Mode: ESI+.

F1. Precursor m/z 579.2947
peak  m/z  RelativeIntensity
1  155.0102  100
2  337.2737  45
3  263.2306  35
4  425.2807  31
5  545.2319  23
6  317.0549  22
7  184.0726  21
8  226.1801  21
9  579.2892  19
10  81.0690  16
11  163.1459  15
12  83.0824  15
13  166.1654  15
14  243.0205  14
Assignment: No annotation.

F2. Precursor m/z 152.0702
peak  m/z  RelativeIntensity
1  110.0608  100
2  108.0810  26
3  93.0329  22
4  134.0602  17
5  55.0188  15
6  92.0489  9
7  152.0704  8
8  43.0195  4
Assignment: C8H9NO2, [M+H]+: Acetaminophen or an isomer (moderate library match). CC(=O)Nc1ccc(O)cc1 Could also be 2-Acetamidophenol (CC(=O)Nc1ccccc1O). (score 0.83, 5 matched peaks).
Annotated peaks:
152.0704 precursor
134.0602 C8H8NO+ (loss of H2O)
110.0608 C6H8NO+ (loss of C2H2O)
93.0329 C6H5O+ (loss of C2H5NO)
92.0489 C6H6N+ (loss of C2H4O2)

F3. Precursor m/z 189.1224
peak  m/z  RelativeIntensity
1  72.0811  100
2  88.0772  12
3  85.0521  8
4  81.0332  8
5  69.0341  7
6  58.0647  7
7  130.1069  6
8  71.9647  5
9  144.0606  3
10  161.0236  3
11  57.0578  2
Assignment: C8H17N2O3+; most likely C8H16N2O3 as [M+H]+. No structure assigned.
Annotated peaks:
81.0332 C5H5O+
72.0811 C4H10N+
69.0341 C4H5O+
58.0647 C3H8N+
Possible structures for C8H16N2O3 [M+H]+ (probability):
Val-L-Ala, CC(NC(=O)C(N)C(C)C)C(=O)O (0.07)
Ala-Val, CC(N)C(=O)NC(C(=O)O)C(C)C (0.04)
not listed (0.89)

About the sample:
Species: Homo sapiens
Acquired on: 6545 Q-TOF LC/MS
Study: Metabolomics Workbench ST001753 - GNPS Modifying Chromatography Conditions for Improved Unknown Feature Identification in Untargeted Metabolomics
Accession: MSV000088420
